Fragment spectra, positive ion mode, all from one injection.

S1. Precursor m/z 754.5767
81.0694[1000] C6H9+ | 95.0851[655] C7H11+ | 363.2872[572] C23H39O3+ | 93.0685[546] C7H9+ | 83.0853[466] C6H11+ | 367.3207[458] | 184.0725[458] | 79.0536[311] C6H7+ | 391.3222[297] C28H41N+• | 91.0531[259] C7H7+ | 754.5735[255] C43H81NO7P+ precursor | 107.0839[244] C8H11+ | 365.3062[242] C26H39N+• | 615.5655[240] C41H75O3+ | 98.9842[203] H4O4P+ | 121.0989[201] | 109.0994[194] C8H13+ | 392.2946[186] C27H38NO+
Assignment: Ion C43H81NO7P+, likely [M+H]+ of C43H80NO7P; structure open. Confidence 0.97. It comes off at 8.0 min.

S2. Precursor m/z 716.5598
184.0737[1000] | 83.0843[824] C6H11+ | 339.2907[729] C24H37N+• | 95.0851[616] C7H11+ | 81.0682[481] C6H9+ | 579.5292[452] C37H71O4+ | 121.0992[309] C9H13+ | 340.2949[292] | 135.1148[260] C10H15+ | 97.1002[259] C7H13+ | 308.2945[220] C20H38NO+ | 293.2812[201] C20H37O+ | 125.0011[174] | 577.5175[174] C37H69O4+ | 353.2942[156] | 578.5246[156] C33H73NO4P+ | 266.2800[149] | 265.2504[147] C18H33O+
Assignment: ether phosphatidylcholine; PC O-32:2; C40H78NO7P; [M+H]+. It comes off at 8.0 min.

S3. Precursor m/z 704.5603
339.2891[1000] | 563.5411[544] | 81.0688[466] C6H9+ | 308.2924[338] C20H38NO+ | 95.0835[270] | 83.0853[250] C6H11+ | 564.5469[250] | 85.0997[239] C6H13+ | 340.2935[216] | 702.5334[179] | 93.0683[169] C7H9+ | 97.0997[164] C7H13+ | 364.2651[154] | 135.1164[149] C10H15+ | 121.1022[139] | 266.2818[122] C18H36N+ | 704.5503[120] C39H79NO7P+ precursor | 123.1162[117] C9H15+
Assignment: Composition C39H79NO7P+; not identified further. Confidence 0.99. It comes off at 8.1 min.

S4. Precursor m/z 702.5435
339.2916[1000] C24H37N+• | 83.0848[470] C6H11+ | 563.5409[436] | 81.0695[428] C6H9+ | 308.2924[381] C20H38NO+ | 95.0839[333] C7H11+ | 266.2840[311] C18H36N+ | 93.0695[289] C7H9+ | 97.1013[245] C7H13+ | 364.2639[211] | 97.0636[168] C6H9O+ | 702.5477[167] | 85.0998[154] C6H13+ | 564.5455[147] | 313.2708[133] C19H37O3+ | 84.0864[128] | 340.2933[123] | 79.0537[121] C6H7+
Assignment: Composition C39H77NO7P+; not identified further. Likely class: Glycerophospholipids. Confidence 1.00. It comes off at 8.1 min.

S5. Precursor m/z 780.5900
184.0733[1000] | 81.0695[377] C6H9+ | 79.0532[266] C6H7+ | 577.5251[258] C34H74O4P+ | 95.0851[256] C7H11+ | 391.3237[256] | 578.5235[237] | 124.9989[207] | 393.3418[199] | 121.1015[193] C9H13+ | 185.0765[175] | 86.0963[153] C5H12N+ | 102.0528[145] | 93.0690[141] C7H9+ | 389.3023[118] C25H41O3+ | 83.0853[110] C6H11+ | 641.5815[109] C43H77O3+ | 109.0983[108]
Assignment: Ion formula probably C45H83NO7P+. Confidence 0.75. It comes off at 8.1 min.

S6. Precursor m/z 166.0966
124.0856[1000] C6H10N3+ (loss of C2H2O) | 148.0900[176] | 84.0451[137] | 149.0703[104] C8H9N2O+ (loss of NH3) | 106.0665[95] | 166.1000[92] | 125.0655[89] | 108.0445[71] C6H6NO+ (loss of C2H6N2) | 122.0959[68] | 83.0572[62]
Assignment: Ion C8H12N3O+, likely [M+H]+ of C8H11N3O; structure open. Likely class: Organonitrogen compounds. Confidence 0.95. It comes off at 8.2 min.
Structure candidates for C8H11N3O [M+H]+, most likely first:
0.05 N-(4,6-dimethylpyrimidin-2-yl)acetamide, CC(=O)Nc1nc(C)cc(C)n1
0.05 N-(2,5-dimethylpyrimidin-4-yl)acetamide, CC(=O)Nc1nc(C)ncc1C (in silico)
0.90 other

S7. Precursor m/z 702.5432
339.2905[1000] C24H37N+• | 563.5371[647] C37H71O3+ | 83.0848[488] C6H11+ | 340.2928[350] | 308.2922[327] C20H38NO+ | 95.0851[325] C7H11+ | 79.0533[318] C6H7+ | 81.0689[288] C6H9+ | 184.0721[260] | 85.1013[248] C6H13+ | 121.1002[247] C9H13+ | 97.0646[204] C6H9O+ | 279.2671[188] C19H35O+ | 97.1005[186] C7H13+ | 107.0833[165] | 98.9814[162] | 135.1160[162] C10H15+ | 564.5490[157]
Assignment: Composition C39H77NO7P+; not identified further. Confidence 1.00. It comes off at 8.2 min.

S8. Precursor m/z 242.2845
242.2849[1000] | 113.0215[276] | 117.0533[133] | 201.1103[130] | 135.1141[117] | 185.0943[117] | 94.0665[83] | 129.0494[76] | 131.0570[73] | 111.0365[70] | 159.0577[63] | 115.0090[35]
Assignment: No annotation. It comes off at 8.2 min.

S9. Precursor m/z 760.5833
184.0727[1000] | 95.0852[339] C7H11+ | 83.0857[279] C6H11+ | 605.5478[223] C39H73O4+ | 367.3241[215] | 577.5191[182] | 97.1004[170] C7H13+ | 79.0534[165] C6H7+ | 368.3202[162] | 124.9977[149] | 109.1002[143] C8H13+ | 616.5726[126] C37H79NO3P+ | 393.3326[110] C25H45O3+ | 98.9838[107] H4O4P+ | 86.0944[101] | 81.0695[100] C6H9+ | 617.5650[99] | 365.3075[93]
Assignment: PC 34:1, C42H82NO8P, [M+H]+; phosphatidylcholine by its class-specific fragments. Only the total of carbons and double bonds is known. It comes off at 8.3 min.

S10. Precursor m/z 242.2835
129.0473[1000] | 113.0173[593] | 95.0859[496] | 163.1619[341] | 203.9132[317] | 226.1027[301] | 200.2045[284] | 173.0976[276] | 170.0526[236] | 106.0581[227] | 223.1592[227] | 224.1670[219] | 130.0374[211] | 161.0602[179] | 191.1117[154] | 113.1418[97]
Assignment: Unassigned. It comes off at 8.3 min.

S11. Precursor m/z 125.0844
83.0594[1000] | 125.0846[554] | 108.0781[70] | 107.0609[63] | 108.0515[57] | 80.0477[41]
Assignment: Unknown. It comes off at 8.4 min.

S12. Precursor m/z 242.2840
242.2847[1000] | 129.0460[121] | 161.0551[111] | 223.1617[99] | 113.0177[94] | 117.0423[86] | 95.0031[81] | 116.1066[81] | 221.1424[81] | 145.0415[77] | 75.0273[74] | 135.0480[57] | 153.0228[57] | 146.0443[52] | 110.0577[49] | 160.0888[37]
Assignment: Not annotated. It comes off at 8.4 min.

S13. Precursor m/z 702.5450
339.2903[1000] C24H37N+• | 308.2934[414] C20H38NO+ | 95.0848[334] C7H11+ | 563.5396[331] C37H71O3+ | 97.1005[291] C7H13+ | 107.0837[227] C8H11+ | 85.1011[220] C6H13+ | 266.2832[215] C18H36N+ | 83.0850[214] C6H11+ | 93.0689[188] C7H9+ | 81.0687[170] C6H9+ | 340.2913[153] | 155.0098[141] C3H8O5P+ | 313.2769[137] | 702.5405[129] C39H77NO7P+ precursor | 121.0988[126] | 364.2621[109] C25H34NO+ | 79.0527[100] C6H7+
Assignment: Composition C39H77NO7P+; not identified further. Confidence 1.00. It comes off at 8.5 min.

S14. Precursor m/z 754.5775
81.0689[1000] C6H9+ | 95.0844[886] C7H11+ | 83.0846[813] C6H11+ | 363.2906[769] C26H37N+• | 93.0701[663] C7H9+ | 367.3226[658] C26H41N+• | 79.0538[593] C6H7+ | 184.0728[522] | 391.3237[430] | 365.3041[421] C23H41O3+ | 109.0997[354] C8H13+ | 97.0640[312] C6H9O+ | 754.5681[293] C43H81NO7P+ precursor | 107.0854[286] C8H11+ | 279.2701[284] | 135.1146[281] C10H15+ | 91.0533[276] C7H7+ | 98.9837[271] H4O4P+
Assignment: Ion C43H81NO7P+, likely [M+H]+ of C43H80NO7P; structure open. Confidence 0.96. It comes off at 8.5 min.

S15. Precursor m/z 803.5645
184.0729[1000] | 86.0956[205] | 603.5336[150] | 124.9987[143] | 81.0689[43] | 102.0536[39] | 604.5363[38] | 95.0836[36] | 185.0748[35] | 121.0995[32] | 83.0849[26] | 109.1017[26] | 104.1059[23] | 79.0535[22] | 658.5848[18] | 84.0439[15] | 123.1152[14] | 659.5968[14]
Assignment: Unknown. It comes off at 8.5 min.

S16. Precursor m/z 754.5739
95.0844[1000] C7H11+ | 81.0693[826] C6H9+ | 93.0687[788] C7H9+ | 83.0859[706] C6H11+ | 363.2934[609] | 367.3198[604] C23H43O3+ | 79.0539[436] C6H7+ | 184.0724[382] | 97.1006[369] C7H13+ | 391.3194[363] C25H43O3+ | 135.1145[360] | 121.1010[344] C9H13+ | 392.2947[318] C27H38NO+ | 615.5739[306] | 294.3124[270] C20H40N+ | 109.1001[238] C8H13+ | 119.0840[237] C9H11+ | 107.0855[212] C8H11+
Assignment: Ion C43H81NO7P+, likely [M+H]+ of C43H80NO7P; structure open. Confidence 0.98. It comes off at 8.5 min.

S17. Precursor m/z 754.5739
363.2903[1000] C26H37N+• | 93.0687[966] C7H9+ | 81.0689[963] C6H9+ | 367.3199[907] C23H43O3+ | 95.0837[750] C7H11+ | 79.0528[670] C6H7+ | 184.0724[650] | 83.0845[538] C6H11+ | 91.0537[507] C7H7+ | 109.1010[497] C8H13+ | 613.5566[484] | 754.5699[449] C43H81NO7P+ precursor | 615.5706[427] C41H75O3+ | 121.1001[424] C9H13+ | 391.3218[416] C28H41N+• | 97.0629[395] C6H9O+ | 365.3059[392] C26H39N+• | 105.0684[341] C8H9+
Assignment: Composition C43H81NO7P+; not identified further. Confidence 0.99. It comes off at 8.5 min.

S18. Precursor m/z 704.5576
339.2880[1000] C21H39O3+ | 563.5419[711] | 83.0846[709] C6H11+ | 95.0844[555] C7H11+ | 81.0692[526] C6H9+ | 564.5405[354] | 184.0718[352] | 121.1001[318] C9H13+ | 308.2934[316] C20H38NO+ | 340.2937[296] | 79.0541[284] C6H7+ | 85.1009[272] C6H13+ | 109.1006[270] C8H13+ | 364.2584[203] | 97.1007[200] C7H13+ | 561.5270[185] | 93.0697[184] C7H9+ | 135.1160[151] C10H15+
Assignment: Composition C39H79NO7P+; not identified further. Confidence 0.99. It comes off at 8.6 min.

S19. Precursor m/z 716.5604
184.0721[1000] | 339.2876[619] C21H39O3+ | 579.5389[475] | 95.0845[383] C7H11+ | 93.0689[360] C7H9+ | 577.5235[310] C34H74O4P+ | 340.2888[266] | 83.0863[235] | 124.9968[230] | 107.0820[200] | 123.1200[188] | 575.5390[167] C38H71O3+ | 578.5237[146] C33H73NO4P+ | 79.0529[143] C6H7+ | 293.2939[137] | 81.0693[129] C6H9+ | 121.0983[129] | 97.0990[125]
Assignment: Ion formula probably C40H79NO7P+. Confidence 0.67. It comes off at 8.6 min.

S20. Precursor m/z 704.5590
339.2889[1000] C21H39O3+ | 184.0720[858] | 563.5410[694] | 83.0847[655] C6H11+ | 95.0843[627] C7H11+ | 81.0692[580] C6H9+ | 266.2852[556] | 308.2949[431] C20H38NO+ | 564.5466[427] | 93.0691[384] C7H9+ | 97.1004[280] C7H13+ | 79.0533[267] C6H7+ | 109.1004[260] C8H13+ | 135.1173[258] | 704.5626[255] | 364.2598[242] | 85.1001[239] C6H13+ | 340.2920[239]
Assignment: Composition C39H79NO7P+; not identified further. Confidence 0.99. It comes off at 8.6 min.

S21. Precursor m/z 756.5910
184.0721[1000] | 95.0847[569] C7H11+ | 81.0690[559] C6H9+ | 363.2889[559] | 93.0700[489] C7H9+ | 83.0849[487] C6H11+ | 97.1000[378] C7H13+ | 121.1000[303] C9H13+ | 615.5673[295] C41H75O3+ | 109.0994[276] C8H13+ | 86.0954[263] C5H12N+ | 393.3335[261] C25H45O3+ | 365.3055[240] | 367.3195[235] C23H43O3+ | 85.1009[211] C6H13+ | 135.1169[205] C10H15+ | 294.3157[188] C20H40N+ | 107.0848[181] C8H11+
Assignment: Composition C43H83NO7P+; not identified further. Confidence 0.96. It comes off at 8.7 min.

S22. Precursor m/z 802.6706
184.0728[1000] | 86.0956[190] C5H12N+ | 124.9989[132] | 603.5367[63] | 185.0759[49] | 802.6692[32] C46H93NO7P+ precursor | 95.0853[27] | 604.5392[26] | 102.0549[24] | 81.0693[23] | 104.1063[17] | 83.0844[13] | 143.0101[11] | 109.0997[11] | 97.0994[10]
Assignment: ether phosphatidylcholine; PC O-38:1; C46H92NO7P; [M+H]+. Sum composition; the individual chains are not resolved. It comes off at 8.7 min.

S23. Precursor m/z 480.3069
339.2894[1000] C21H39O3+ | 83.0878[375] | 79.0524[267] | 308.2967[215] | 109.0987[193] | 97.1014[185] C7H13+ | 85.1006[179] C6H13+ | 340.3004[143] | 94.0735[124] | 310.3065[121] C20H40NO+ | 88.0391[107] C3H6NO2+ | 163.1458[102] C12H19+ | 123.0800[91] C8H11O+ | 91.0515[88] | 309.0915[80] | 81.0728[77] | 181.1581[74] C12H21O+ | 135.1165[72] C10H15+
Assignment: [M+H]+ of LPE 18:1, C23H46NO7P (rule-based lipid annotation). It comes off at 8.7 min.

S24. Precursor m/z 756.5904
184.0724[1000] | 81.0684[429] C6H9+ | 95.0848[324] C7H11+ | 83.0850[304] C6H11+ | 79.0528[265] C6H7+ | 86.0950[247] C5H12N+ | 363.2884[244] C23H39O3+ | 391.3230[220] C28H41N+• | 109.1009[215] C8H13+ | 367.3183[214] C23H43O3+ | 93.0688[204] C7H9+ | 615.5707[201] C41H75O3+ | 121.1010[198] C9H13+ | 393.3340[149] C25H45O3+ | 613.5487[136] C41H73O3+ | 119.0860[135] | 616.5811[135] | 390.2795[132]
Assignment: Composition C43H83NO7P+; not identified further. Confidence 0.96. It comes off at 8.7 min.

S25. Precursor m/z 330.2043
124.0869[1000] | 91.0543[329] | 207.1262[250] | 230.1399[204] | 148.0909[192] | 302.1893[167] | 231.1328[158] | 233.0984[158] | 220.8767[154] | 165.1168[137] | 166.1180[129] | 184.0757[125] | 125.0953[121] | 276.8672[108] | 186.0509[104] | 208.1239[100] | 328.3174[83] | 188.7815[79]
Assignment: No confident match or formula. It comes off at 8.8 min.

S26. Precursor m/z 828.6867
184.0732[1000] | 86.0959[175] C5H12N+ | 124.9992[140] | 185.0760[52] | 828.6865[31] C48H95NO7P+ precursor | 629.5486[20] | 104.1066[19] | 102.0547[17] | 630.5564[11]
Assignment: Level 3: PC O-40:2 | C48H94NO7P | [M+H]+. Sum composition; the individual chains are not resolved. It comes off at 8.8 min.

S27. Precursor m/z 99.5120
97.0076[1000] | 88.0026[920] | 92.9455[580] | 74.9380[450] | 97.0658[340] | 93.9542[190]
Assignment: No annotation. It comes off at 8.9 min.

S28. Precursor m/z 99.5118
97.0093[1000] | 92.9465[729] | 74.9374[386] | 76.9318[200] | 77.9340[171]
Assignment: Not annotated. It comes off at 9.0 min.

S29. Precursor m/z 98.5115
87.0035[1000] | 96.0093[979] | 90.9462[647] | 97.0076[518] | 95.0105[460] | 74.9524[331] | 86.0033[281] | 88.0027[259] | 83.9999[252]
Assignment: No annotation. It comes off at 9.3 min.

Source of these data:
Sample origin: Mus musculus
Acquired on: maXis
Study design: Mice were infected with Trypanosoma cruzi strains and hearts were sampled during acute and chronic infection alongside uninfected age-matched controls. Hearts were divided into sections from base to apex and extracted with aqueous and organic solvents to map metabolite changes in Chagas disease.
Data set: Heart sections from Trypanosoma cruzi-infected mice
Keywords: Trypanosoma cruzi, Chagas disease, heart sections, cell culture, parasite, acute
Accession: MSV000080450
